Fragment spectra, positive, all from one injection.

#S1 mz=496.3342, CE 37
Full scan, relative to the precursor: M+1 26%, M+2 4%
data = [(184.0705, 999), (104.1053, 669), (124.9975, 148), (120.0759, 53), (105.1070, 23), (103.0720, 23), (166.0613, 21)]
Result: LPC 16:0, C24H50NO7P, [M+H]+; lysophosphatidylcholine by its class-specific fragments. tR 12.8 min.
Annotated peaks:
- 184.0705: C9H12O4+•
- 104.1053: C5H14NO+

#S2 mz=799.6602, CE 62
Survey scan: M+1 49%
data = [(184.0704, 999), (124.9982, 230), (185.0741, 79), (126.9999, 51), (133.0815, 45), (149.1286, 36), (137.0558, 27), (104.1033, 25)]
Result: SM 41:2;O2, C46H91N2O6P, [M+H]+; sphingomyelin by its class-specific fragments. Only the total of carbons and double bonds is known. tR 12.9 min.
Annotated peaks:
- 124.9982: C2H6O4P+

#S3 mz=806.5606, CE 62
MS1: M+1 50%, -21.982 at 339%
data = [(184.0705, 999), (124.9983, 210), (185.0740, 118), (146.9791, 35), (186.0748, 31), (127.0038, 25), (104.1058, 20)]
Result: Composition C46H81NO8P+; not identified further. Class: Glycerophospholipids. tR 12.9 min.
Annotated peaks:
- 184.0705: C9H12O4+•
- 124.9983: C2H6O4P+

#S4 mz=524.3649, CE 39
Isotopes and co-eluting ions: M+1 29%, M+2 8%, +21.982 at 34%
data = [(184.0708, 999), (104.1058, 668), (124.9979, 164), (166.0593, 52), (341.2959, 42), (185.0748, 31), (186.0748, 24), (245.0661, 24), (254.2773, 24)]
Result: Level 3: LPC 18:0 | C26H54NO7P | [M+H]+. tR 12.9 min.
Annotated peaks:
- 184.0708: C5H15NO4P+
- 124.9979: C2H6O4P+
- 104.1058: C5H14NO+

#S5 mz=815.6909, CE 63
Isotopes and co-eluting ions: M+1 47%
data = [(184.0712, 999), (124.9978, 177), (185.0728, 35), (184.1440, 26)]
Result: Lipid: SM 42:1;O2 (C47H95N2O6P, [M+H]+). tR 12.9 min.
Annotated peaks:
- 184.0712: C5H15NO4P+

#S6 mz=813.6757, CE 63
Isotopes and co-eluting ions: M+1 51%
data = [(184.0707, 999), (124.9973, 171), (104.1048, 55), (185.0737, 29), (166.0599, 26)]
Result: [M+H]+ of SM 42:2;O2, C47H93N2O6P (rule-based lipid annotation). Sum composition; the individual chains are not resolved. tR 12.9 min.
Annotated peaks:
- 124.9973: C4HN2O3+

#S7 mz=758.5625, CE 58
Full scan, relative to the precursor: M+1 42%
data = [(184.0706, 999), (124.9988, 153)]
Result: phosphatidylcholine; PC 34:2; C42H80NO8P; [M+H]+. Sum composition; the individual chains are not resolved. tR 12.9 min.
Annotated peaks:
- 184.0706: C9H12O4+•
- 124.9988: C2H6O4P+

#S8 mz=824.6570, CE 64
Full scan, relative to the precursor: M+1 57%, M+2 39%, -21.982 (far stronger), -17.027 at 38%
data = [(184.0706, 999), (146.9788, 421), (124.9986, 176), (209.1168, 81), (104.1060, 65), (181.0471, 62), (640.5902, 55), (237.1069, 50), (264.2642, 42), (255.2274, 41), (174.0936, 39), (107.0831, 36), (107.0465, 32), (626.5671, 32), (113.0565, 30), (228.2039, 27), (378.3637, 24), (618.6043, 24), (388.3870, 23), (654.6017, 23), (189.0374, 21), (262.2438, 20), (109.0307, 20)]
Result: No confident match or formula. tR 13.0 min.

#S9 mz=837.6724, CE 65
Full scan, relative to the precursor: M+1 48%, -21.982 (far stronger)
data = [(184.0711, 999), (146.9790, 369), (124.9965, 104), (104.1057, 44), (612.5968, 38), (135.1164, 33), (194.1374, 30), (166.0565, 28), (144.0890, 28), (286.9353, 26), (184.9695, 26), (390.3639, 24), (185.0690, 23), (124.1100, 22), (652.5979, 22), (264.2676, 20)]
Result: Composition C47H95N2NaO6P+; not identified further. This ion alone may not settle the call. tR 13.0 min.
Annotated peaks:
- 124.9965: C4HN2O3+
- 104.1057: C5H14NO+

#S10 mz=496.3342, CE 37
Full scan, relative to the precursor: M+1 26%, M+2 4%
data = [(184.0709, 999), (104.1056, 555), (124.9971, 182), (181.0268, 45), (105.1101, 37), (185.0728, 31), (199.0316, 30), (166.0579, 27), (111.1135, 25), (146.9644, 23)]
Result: lysophosphatidylcholine; LPC 16:0; C24H50NO7P; [M+H]+. tR 13.0 min.
Annotated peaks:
- 184.0709: C5H15NO4P+
- 104.1056: C5H14NO+

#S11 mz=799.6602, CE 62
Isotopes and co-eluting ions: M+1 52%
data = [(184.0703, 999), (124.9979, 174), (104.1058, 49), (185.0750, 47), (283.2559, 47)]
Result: [M+H]+ of SM 41:2;O2, C46H91N2O6P (rule-based lipid annotation). Only the total of carbons and double bonds is known. tR 13.1 min.
Annotated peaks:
- 104.1058: C5H14NO+

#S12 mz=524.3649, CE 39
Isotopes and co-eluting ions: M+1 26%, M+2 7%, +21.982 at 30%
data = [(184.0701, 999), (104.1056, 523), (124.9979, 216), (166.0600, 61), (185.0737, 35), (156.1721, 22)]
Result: [M+H]+ of LPC 18:0, C26H54NO7P (rule-based lipid annotation). Branching and the place of the chain on the backbone are not determined. tR 13.1 min.
Annotated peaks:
- 124.9979: C2H6O4P+
- 104.1056: C5H14NO+

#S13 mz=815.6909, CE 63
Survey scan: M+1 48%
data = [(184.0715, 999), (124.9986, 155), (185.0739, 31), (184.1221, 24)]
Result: Lipid: SM 42:1;O2 (C47H95N2O6P, [M+H]+). tR 13.1 min.
Annotated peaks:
- 184.0715: C5H15NO4P+
- 124.9986: C2H6O4P+

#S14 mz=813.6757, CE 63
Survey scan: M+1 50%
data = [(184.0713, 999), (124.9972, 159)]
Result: Fragments are those of a sphingomyelin. Mass fits SM 42:2;O2, C47H93N2O6P, as [M+H]+. Only the total of carbons and double bonds is known. tR 13.1 min.
Annotated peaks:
- 184.0713: C5H15NO4P+
- 124.9972: C4HN2O3+

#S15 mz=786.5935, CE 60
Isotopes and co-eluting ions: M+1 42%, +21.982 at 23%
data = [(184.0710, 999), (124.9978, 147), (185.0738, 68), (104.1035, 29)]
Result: Level 3: PC 36:2 | C44H84NO8P | [M+H]+. Sum composition; the individual chains are not resolved. tR 13.2 min.
Annotated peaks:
- 184.0710: C5H15NO4P+

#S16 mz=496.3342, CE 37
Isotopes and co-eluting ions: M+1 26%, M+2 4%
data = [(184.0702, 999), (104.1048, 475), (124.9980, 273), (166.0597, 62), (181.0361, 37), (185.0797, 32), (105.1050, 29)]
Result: [M+H]+ of LPC 16:0, C24H50NO7P (rule-based lipid annotation). The spectrum gives chain length, not branching or attachment site. tR 13.2 min.
Annotated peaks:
- 124.9980: C2H6O4P+

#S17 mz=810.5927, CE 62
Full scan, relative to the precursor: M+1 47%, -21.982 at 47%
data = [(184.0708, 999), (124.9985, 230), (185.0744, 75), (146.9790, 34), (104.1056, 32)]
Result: Ion C46H85NO8P+, likely [M+H]+ of C46H84NO8P; structure open. Class: Glycerophospholipids. tR 13.2 min.
Annotated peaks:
- 184.0708: C5H15NO4P+
- 124.9985: C2H6O4P+

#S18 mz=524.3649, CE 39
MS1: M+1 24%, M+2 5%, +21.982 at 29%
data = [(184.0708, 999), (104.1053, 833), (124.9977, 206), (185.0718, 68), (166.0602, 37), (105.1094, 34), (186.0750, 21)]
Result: Fragments are those of a lysophosphatidylcholine. Mass fits LPC 18:0, C26H54NO7P, as [M+H]+. tR 13.2 min.
Annotated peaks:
- 184.0708: C5H15NO4P+
- 104.1053: C5H14NO+

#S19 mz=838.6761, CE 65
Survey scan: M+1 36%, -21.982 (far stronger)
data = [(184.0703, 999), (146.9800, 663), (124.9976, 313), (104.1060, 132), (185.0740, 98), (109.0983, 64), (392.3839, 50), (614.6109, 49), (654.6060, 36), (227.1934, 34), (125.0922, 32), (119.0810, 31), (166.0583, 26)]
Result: Not annotated. tR 13.2 min.

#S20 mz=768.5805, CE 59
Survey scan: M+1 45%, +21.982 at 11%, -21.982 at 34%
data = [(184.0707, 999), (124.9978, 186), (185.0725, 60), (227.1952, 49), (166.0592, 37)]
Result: Level 3: PC O-36:4 | C44H82NO7P | [M+H]+. Sum composition; the individual chains are not resolved. tR 13.2 min.
Annotated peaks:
- 184.0707: C5H15NO4P+
- 124.9978: C2H6O4P+

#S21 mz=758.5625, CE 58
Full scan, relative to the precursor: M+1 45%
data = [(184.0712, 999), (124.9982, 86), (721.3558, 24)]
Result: phosphatidylcholine; PC 34:2; C42H80NO8P; [M+H]+. tR 13.3 min.
Annotated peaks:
- 184.0712: C5H15NO4P+
- 124.9982: C2H6O4P+

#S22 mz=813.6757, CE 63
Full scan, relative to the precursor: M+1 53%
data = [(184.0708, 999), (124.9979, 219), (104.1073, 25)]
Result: SM 42:2;O2, C47H93N2O6P, [M+H]+; sphingomyelin by its class-specific fragments. Only the total of carbons and double bonds is known. tR 13.3 min.
Annotated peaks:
- 184.0708: C5H15NO4P+

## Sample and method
Organism or sample type: Homo sapiens
Mass spectrometer: Agilent 6550 QTOF
Sample metadata: method: RPLC positive mode; material: follicular fluid; fertility status: Control; sample source: Follicular fluid
Title: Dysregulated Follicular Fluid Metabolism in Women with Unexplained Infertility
